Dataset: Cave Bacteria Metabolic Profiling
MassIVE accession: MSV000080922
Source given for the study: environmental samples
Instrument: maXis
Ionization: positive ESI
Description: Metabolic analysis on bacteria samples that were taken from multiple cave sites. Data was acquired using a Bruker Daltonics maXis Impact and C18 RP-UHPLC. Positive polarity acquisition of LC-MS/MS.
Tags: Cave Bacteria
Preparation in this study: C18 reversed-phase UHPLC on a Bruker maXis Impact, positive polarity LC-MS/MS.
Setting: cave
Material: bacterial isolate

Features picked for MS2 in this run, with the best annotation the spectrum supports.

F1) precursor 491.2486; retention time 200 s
102.053,67; 116.070,78 C5H10NO2+; 120.080,663 C8H10N+; 129.102,58 C6H13N2O+; 183.113,286 C9H15N2O2+;
199.107,772 C9H15N2O3+; 200.111,121; 200.137,128 C9H18N3O2+; 217.133,450 C13H17N2O+; 218.135,97;
227.103,864 C10H15N2O4+; 228.107,102; 229.118,565 C10H17N2O4+; 230.120,86; 245.126,521;
246.129,62; 247.129,181 C10H19N2O5+; 326.169,81 C15H24N3O5+; 344.180,999; 345.182,149;
374.171,151 C19H24N3O5+; 491.247,211 C24H35N4O7+ precursor
Call: Likely formula C24H34N4O7 ([M+H]+, ion C24H35N4O7+). Confidence 0.98.
Chance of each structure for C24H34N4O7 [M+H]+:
CC(C)C(NC(=O)C(CCC(=O)O)NC(=O)C1CCCN1C(=O)C(N)Cc1ccccc1)C(=O)O (in silico): 0.23
not listed: 0.77

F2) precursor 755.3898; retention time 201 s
167.081,62 C8H11N2O2+; 184.108,121 C8H14N3O2+; 195.076,54; 203.066,40; 212.103,674 C9H14N3O3+;
213.105,70; 226.119,83 C10H16N3O3+; 229.155,999; 230.157,111; 244.128,53;
309.148,41; 316.149,76; 343.197,69; 355.160,50; 413.201,60;
423.222,61; 440.249,785; 441.251,174; 472.238,82; 527.245,77;
738.366,43 C33H52N7O12+; 755.391,87 C33H55N8O12+ precursor
Call: Likely formula C33H54N8O12 ([M+H]+, ion C33H55N8O12+). Confidence 0.96.

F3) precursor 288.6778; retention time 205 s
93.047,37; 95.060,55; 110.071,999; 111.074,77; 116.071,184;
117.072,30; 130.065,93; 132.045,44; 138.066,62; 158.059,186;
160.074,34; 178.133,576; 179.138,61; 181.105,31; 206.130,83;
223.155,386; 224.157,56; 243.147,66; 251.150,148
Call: Not annotated.

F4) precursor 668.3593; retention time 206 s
116.071,54 C5H10NO2+; 147.077,57 C5H11N2O3+; 167.081,72 C8H11N2O2+; 183.148,49; 184.108,212 C8H14N3O2+;
195.078,75 C9H11N2O3+; 197.126,37; 201.124,117 C9H17N2O3+; 212.102,525 C9H14N3O3+; 213.107,96;
215.139,39; 229.154,999 C11H21N2O3+; 230.112,44; 230.158,112; 244.130,54;
267.133,39; 309.146,55; 326.169,53; 343.198,93; 440.248,334;
441.251,95; 622.029,85
Call: Likely formula C30H49N7O10 ([M+H]+, ion C30H50N7O10+). Confidence 0.97.

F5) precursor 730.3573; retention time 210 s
129.102,73 C6H13N2O+; 130.087,32; 147.113,115 C6H15N2O2+; 167.081,37; 217.133,261 C13H17N2O+;
218.137,34; 226.155,140 C11H20N3O2+; 244.165,999 C11H22N3O3+; 245.127,50; 245.167,102;
340.131,128; 341.134,31; 391.232,47; 459.202,47; 488.285,106;
489.287,31; 730.357,623 C35H52N7O8S+ precursor
Call: Likely formula C35H51N7O8S ([M+H]+, ion C35H52N7O8S+). Likely class: Carboxylic acids and derivatives. Confidence 0.97.

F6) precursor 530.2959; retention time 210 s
116.070,50 C5H10NO2+; 120.080,254 C8H10N+; 127.086,189 C6H11N2O+; 155.081,481 C7H11N2O2+; 183.149,100 C10H19N2O+;
213.123,58 C10H17N2O3+; 217.133,356 C13H17N2O+; 218.135,61; 229.154,999 C11H21N2O3+; 230.157,145;
240.172,40; 245.127,223; 252.134,65 C12H18N3O3+; 286.176,363 C13H24N3O4+; 287.178,52;
302.148,56; 337.221,66; 365.217,40; 383.227,488; 384.232,124;
393.212,62 C19H29N4O5+; 530.295,295 C27H40N5O6+ precursor
Call: Likely formula C27H39N5O6 ([M+H]+, ion C27H40N5O6+). Likely class: Polypeptides. Confidence 0.99.
Chance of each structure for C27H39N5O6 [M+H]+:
CCC(C)C(NC(=O)C1CCCN1C(=O)CNC(=O)C1CCCN1C(=O)C(N)Cc1ccccc1)C(=O)O: 0.30
CC(C)CC(NC(=O)C1CCCN1C(=O)CNC(=O)C1CCCN1C(=O)C(N)Cc1ccccc1)C(=O)O (in silico): 0.07
not listed: 0.63

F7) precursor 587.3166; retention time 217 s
110.070,111 C5H8N3+; 116.069,144; 120.080,161 C8H10N+; 127.087,313 C6H11N2O+; 155.082,392 C7H11N2O2+;
183.149,663 C10H19N2O+; 189.123,154 C8H17N2O3+; 199.107,122 C9H15N2O3+; 211.143,360 C11H19N2O2+; 213.121,114;
217.131,174; 229.156,133 C11H21N2O3+; 235.153,156; 245.127,140; 263.143,141 C19H19O+;
284.140,233; 286.176,999 C13H24N3O4+; 287.180,143; 344.180,227 C15H26N3O6+; 371.201,118;
558.012,191; 587.317,115 C29H43N6O7+ precursor
Call: Likely formula C29H42N6O7 ([M+H]+, ion C29H43N6O7+). Confidence 0.94.
Chance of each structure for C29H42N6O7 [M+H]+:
CC(C)CC(NC(=O)C1CCCN1C(=O)C(Cc1ccccc1)NC(=O)C1CCCN1C(=O)CN)C(=O)NCC(=O)O (in silico): 0.09
CCC(C)C(NC(=O)C1CCCN1C(=O)C(Cc1ccccc1)NC(=O)C1CCCN1C(=O)CN)C(=O)NCC(=O)O (in silico): 0.03
not listed: 0.88

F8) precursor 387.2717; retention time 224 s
116.071,32; 132.081,43 C9H10N+; 178.120,216 C9H17NNaO+; 188.143,49; 205.131,999 C10H18N2NaO+;
206.134,108; 252.148,58
Call: The ion is C20H36N4NaO2+. Confidence 0.98.

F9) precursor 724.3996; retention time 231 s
155.081,215 C7H11N2O2+; 183.149,258 C10H19N2O+; 211.144,154 C11H19N2O2+; 217.133,164 C13H17N2O+; 240.170,79 C12H22N3O2+;
245.128,212 C14H17N2O2+; 252.134,216 C12H18N3O3+; 268.166,88 C13H22N3O3+; 326.205,88; 337.222,842;
338.224,134; 365.217,842; 366.219,174; 399.201,63; 480.279,844;
481.283,238; 512.283,72; 581.337,91 C32H45N4O6+; 609.338,174; 610.338,69;
627.347,81; 724.400,999 C37H54N7O8+ precursor
Call: Likely formula C37H53N7O8 ([M+H]+, ion C37H54N7O8+). Confidence 0.99.
Chance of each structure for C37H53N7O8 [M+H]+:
CCC(C)C(NC(=O)C1CCCN1C(=O)CNC(=O)C1CCCN1C(=O)C(Cc1ccccc1)NC(=O)C1CCCN1)C(=O)N1CCCC1C(=O)O (in silico): 0.15
CC(C)CC(NC(=O)C1CCCN1C(=O)CNC(=O)C1CCCN1C(=O)C(Cc1ccccc1)NC(=O)C1CCCN1)C(=O)N1CCCC1C(=O)O (in silico): 0.03
not listed: 0.82

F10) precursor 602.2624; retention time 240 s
116.070,244 C5H10NO2+; 120.083,51; 167.081,171 C8H11N2O2+; 183.148,40; 213.121,36;
215.082,54; 215.136,35; 217.133,999 C13H17N2O+; 218.136,105; 229.152,57 C11H21N2O3+;
243.077,70; 245.127,398; 246.132,74; 257.095,80; 263.139,127 C14H19N2O3+;
312.132,44; 340.131,397; 341.133,61; 360.190,140; 459.202,62;
460.202,53; 487.202,46
Call: Likely formula C29H39N5O7S ([M+H]+, ion C29H40N5O7S+). Confidence 0.96.
Chance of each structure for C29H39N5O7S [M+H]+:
CSCCC(NC(=O)C1CCC(=O)N1)C(=O)N1CCCC1C(=O)NC(Cc1ccccc1)C(=O)N1CCCC1C(=O)O (in silico): 0.22
not listed: 0.78

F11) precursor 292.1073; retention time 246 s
118.065,87 C8H8N+; 120.045,152 C7H6NO+; 128.048,86 C9H6N+; 130.029,95; 132.044,501 C8H6NO+;
132.079,102 C9H10N+; 133.047,89; 135.092,153; 144.046,119 C9H6NO+; 146.059,277 C9H8NO+;
147.056,200 C8H7N2O+; 160.064,999; 161.070,657 C9H9N2O+; 178.087,100; 234.077,99;
247.086,562 C16H11N2O+; 248.091,169; 260.056,81; 264.112,387 C16H14N3O+; 274.096,636 C17H12N3O+;
275.099,166; 292.108,264 C17H14N3O2+ precursor
Call: Likely formula C17H13N3O2 ([M+H]+, ion C17H14N3O2+). Confidence 0.97.

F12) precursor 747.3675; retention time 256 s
86.096,62 C5H12N+; 116.070,126 C5H10NO2+; 136.077,76 C8H10NO+; 183.149,80 C10H19N2O+; 211.141,106 C6H19N4O4+;
215.140,109 C10H19N2O3+; 229.153,51 C11H21N2O3+; 230.112,66; 231.113,66 C13H15N2O2+; 233.128,999 C13H17N2O2+;
234.130,173; 261.123,411 C14H17N2O3+; 262.124,83; 279.136,110; 326.208,58 C16H28N3O4+;
372.188,130; 376.185,367; 377.189,61; 469.242,106; 470.245,57;
605.307,60; 632.308,53 C34H42N5O7+
Call: Likely formula C39H50N6O9 ([M+H]+, ion C39H51N6O9+). Likely class: Polypeptides. Confidence 0.93.

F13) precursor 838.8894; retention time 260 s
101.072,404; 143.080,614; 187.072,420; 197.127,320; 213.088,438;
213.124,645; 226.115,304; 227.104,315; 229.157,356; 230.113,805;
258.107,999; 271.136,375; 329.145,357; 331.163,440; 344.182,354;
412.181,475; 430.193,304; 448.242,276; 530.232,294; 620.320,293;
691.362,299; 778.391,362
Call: No confident match or formula.

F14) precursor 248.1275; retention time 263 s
82.065,155 C5H8N+; 100.075,159 C5H10NO+; 103.055,636 C8H7+; 105.068,148 C8H9+; 107.049,195 C7H7O+;
110.061,840 C6H8NO+; 111.069,241; 118.066,166 C8H8N+; 120.080,820 C8H10N+; 124.110,214;
128.062,252; 142.050,290 C6H8NO3+; 142.076,201; 143.084,228; 144.081,226 C10H10N+;
147.083,144; 160.111,999 C11H14N+; 161.113,186; 184.111,464 C13H14N+; 202.121,480 C13H16NO+;
203.126,217; 206.116,188 C12H16NO2+
Call: Likely formula C14H17NO3 ([M+H]+, ion C14H18NO3+). Confidence 0.94.
Chance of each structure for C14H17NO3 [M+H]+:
2-(4-oxopent-2-en-2-ylamino)-3-phenylpropanoic acid, CC(=O)C=C(C)NC(Cc1ccccc1)C(=O)O: 0.19
not listed: 0.81

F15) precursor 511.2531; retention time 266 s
130.065,127 C9H8N+; 227.117,999 C14H15N2O+; 228.120,201; 229.153,116 C11H21N2O3+; 255.112,899;
256.115,131; 283.107,279; 284.110,30
Call: Likely formula C27H34N4O6 ([M+H]+, ion C27H35N4O6+). Confidence 0.95.

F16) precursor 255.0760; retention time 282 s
151.085,30; 154.065,250 C11H8N+; 155.066,34; 179.061,31; 181.075,999 C12H9N2+;
182.079,123; 183.063,37; 209.069,527 C13H9N2O+; 210.074,87; 227.081,572 C13H11N2O2+;
228.083,70; 237.065,38
Call: The ion is C14H11N2O3+. Confidence 1.00.

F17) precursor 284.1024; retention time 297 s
108.048,33; 110.071,56 C5H8N3+; 113.109,38; 129.110,32; 140.050,113 C10H6N+;
167.060,999 C11H7N2+; 168.063,122; 168.090,39; 169.075,31; 185.071,785 C11H9N2O+;
186.073,121; 194.074,42; 195.056,144 C12H7N2O+; 213.066,107 C12H9N2O2+; 214.066,52;
222.098,35; 223.086,32; 238.098,211 C14H12N3O+; 239.101,32; 239.134,41;
240.171,34
Call: Likely formula C15H13N3O3 ([M+H]+, ion C15H14N3O3+). Likely class: Indoles and derivatives. Confidence 0.97.
Chance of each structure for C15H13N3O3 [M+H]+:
2-(9H-pyrido[3,4-b]indole-3-carbonylamino)propanoic acid, CC(NC(=O)c1cc2c(cn1)[nH]c1ccccc12)C(=O)O: 0.51
CC(NC(=O)c1nccc2c1[nH]c1ccccc12)C(=O)O (in silico): 0.08
not listed: 0.41

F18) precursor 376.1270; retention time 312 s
98.973,69; 107.050,86 C7H7O+; 123.045,78 C7H7O2+; 129.102,93; 140.053,92;
167.060,999 C11H7N2+; 168.064,143; 185.070,913 C11H9N2O+; 186.074,86; 194.074,69;
195.054,278 C12H7N2O+; 213.066,323 C12H9N2O2+; 214.068,71; 223.072,71 C10H11N2O4+; 224.082,130 C13H10N3O+;
295.191,79; 312.115,96 C20H14N3O+; 313.110,89; 315.128,65; 330.122,905 C20H16N3O2+;
331.124,203; 376.126,71 C21H18N3O4+ precursor
Call: Likely formula C21H17N3O4 ([M+H]+, ion C21H18N3O4+). Confidence 0.96.
Chance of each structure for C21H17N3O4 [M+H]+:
O=C(NC(Cc1ccc(O)cc1)C(=O)O)c1cc2c(cn1)[nH]c1ccccc12: 0.17
O=C(NC(Cc1ccc(O)cc1)C(=O)O)c1nccc2c1[nH]c1ccccc12 (in silico): 0.16
not listed: 0.67

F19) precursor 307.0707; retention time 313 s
93.046,47 C5H5N2+; 110.070,44; 112.080,45; 119.051,42; 143.092,42;
170.066,46; 178.063,73; 192.132,44; 201.072,42 C16H9+; 201.164,44;
205.076,999 C14H9N2+; 205.144,50; 206.077,187; 211.051,136 C12H7N2O2+; 229.063,57;
233.072,428 C15H9N2O+; 234.074,124; 261.065,601 C16H9N2O2+; 262.065,140; 279.075,603 C16H11N2O3+;
280.077,116; 307.069,83 C17H11N2O4+ precursor
Call: Likely formula C17H10N2O4 ([M+H]+, ion C17H11N2O4+). Confidence 0.96.
Chance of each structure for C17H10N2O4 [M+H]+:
O=C(O)c1cc2c([nH]c3ccccc32)c(C(=O)c2ccco2)n1 (in silico): 0.14
O=Cc1ccc(-c2nc(C(=O)O)cc3c2[nH]c2ccccc23)o1 (in silico): 0.03
not listed: 0.83

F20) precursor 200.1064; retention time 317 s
80.051,66 C5H6N+; 91.054,65 C7H7+; 106.064,224 C7H8N+; 106.950,61; 107.070,117;
108.043,132 C6H6NO+; 109.052,999; 110.055,177; 123.082,59 C8H11O+; 126.057,80;
131.958,61; 153.070,79 C12H9+; 154.067,107 C11H8N+; 156.078,57; 166.076,71;
170.095,81 C12H12N+; 180.081,98; 183.065,76; 185.083,197; 198.092,84;
198.123,64; 200.108,315 C13H14NO+ precursor
Call: Likely formula C13H13NO ([M+H]+, ion C13H14NO+). Confidence 0.90.
Chance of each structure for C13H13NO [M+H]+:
p-(p-Toluidino)phenol, Cc1ccc(Nc2ccc(O)cc2)cc1: 0.15
3-(4-methylanilino)phenol, Cc1ccc(Nc2cccc(O)c2)cc1: 0.05
not listed: 0.80

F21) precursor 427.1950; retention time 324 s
76.928,55; 110.074,95; 133.064,79; 149.060,52 C9H9O2+; 167.058,113;
185.071,176 C11H9N2O+; 187.093,45; 195.055,160 C12H7N2O+; 212.081,58 C12H10N3O+; 213.065,141 C12H9N2O2+;
214.066,58; 216.124,43 C10H18NO4+; 224.078,42; 227.088,54 C18H11+; 262.133,65 C17H16N3+;
280.143,999 C17H18N3O+; 280.181,46 C18H22N3+; 281.146,198; 308.138,60 C18H18N3O2+; 315.145,53 C16H19N4O3+;
323.146,92; 346.955,43
Call: Likely formula C22H26N4O5 ([M+H]+, ion C22H27N4O5+). Confidence 0.90.
Chance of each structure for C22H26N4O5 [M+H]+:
CC(C)CC(NC(=O)c1cc2c(cn1)[nH]c1ccccc12)C(=O)NC(C(=O)O)C(C)O: 0.30
CCC(C)C(NC(=O)c1cc2c(cn1)[nH]c1ccccc12)C(=O)NC(C(=O)O)C(C)O: 0.29
not listed: 0.41

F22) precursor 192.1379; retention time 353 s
91.054,503 C7H7+; 92.057,91; 105.071,80 C8H9+; 106.064,76 C7H8N+; 107.049,188 C7H7O+;
107.072,98; 108.080,80 C7H10N+; 109.065,144 C7H9O+; 110.068,77; 116.049,93;
118.068,235; 119.049,999 C8H7O+; 121.984,95; 128.051,111; 130.067,84 C9H8N+;
131.926,73; 133.059,85; 135.042,222; 172.953,87; 174.110,80;
174.963,85; 192.135,192
Call: The ion is C12H18NO+. Likely class: Benzene and substituted derivatives. Confidence 0.99.

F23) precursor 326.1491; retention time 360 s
140.049,61 C10H6N+; 167.061,999 C11H7N2+; 168.064,80; 185.071,938 C11H9N2O+; 186.075,122;
194.070,46 C12H8N3+; 195.055,196 C12H7N2O+; 212.081,129 C12H10N3O+; 213.066,275 C12H9N2O2+; 214.069,40;
224.081,57 C13H10N3O+; 262.133,114 C17H16N3+; 280.144,556 C17H18N3O+; 281.146,111
Call: Likely formula C18H19N3O3 ([M+H]+, ion C18H20N3O3+). Confidence 0.99.
Chance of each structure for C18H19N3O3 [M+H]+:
CCC(C)C(NC(=O)c1cc2c(cn1)[nH]c1ccccc12)C(=O)O: 0.12
CCC(C)C(NC(=O)c1nccc2c1[nH]c1ccccc12)C(=O)O (in silico): 0.09
CC(C)CC(NC(=O)c1cc2c(cn1)[nH]c1ccccc12)C(=O)O: 0.05
not listed: 0.74

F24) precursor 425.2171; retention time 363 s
93.047,79; 97.105,89; 110.071,130 C5H8N3+; 130.061,109 C4H8N3O2+; 136.923,116;
139.073,81 C3H11N2O4+; 167.060,233 C11H7N2+; 185.073,476 C11H9N2O+; 186.072,97; 195.053,241;
212.081,285 C12H10N3O+; 213.066,214 C12H9N2O2+; 214.069,107; 233.193,105; 249.113,96;
263.140,94 C14H19N2O3+; 266.127,994 C16H16N3O+; 267.130,191; 280.144,999 C17H18N3O+; 281.147,345;
294.124,101 C17H16N3O2+; 331.212,104
Call: Likely formula C23H28N4O4 ([M+H]+, ion C23H29N4O4+). Confidence 0.94.
Chance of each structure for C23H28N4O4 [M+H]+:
CC(C)CC(NC(=O)c1cc2c(cn1)[nH]c1ccccc12)C(=O)NC(C(=O)O)C(C)C: 0.21
CCC(C)C(NC(=O)c1cc2c(cn1)[nH]c1ccccc12)C(=O)NC(C(=O)O)C(C)C: 0.19
not listed: 0.60

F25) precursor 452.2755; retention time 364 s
53.065,133; 90.974,115; 113.113,115; 116.079,144; 129.102,133;
136.126,131; 141.054,131 C7H9O3+; 162.112,126 C7H16NO3+; 203.110,133; 209.099,117;
211.090,118; 216.056,158; 219.211,122 C16H27+; 258.284,115; 280.264,144 C18H34NO+;
290.119,117; 309.189,151; 311.256,999 C19H35O3+; 312.242,176; 314.251,120;
331.219,118; 422.198,118
Call: Lipid: LPE 16:1 (C21H42NO7P, [M+H]+). The chain is known only by its carbons and double bonds.
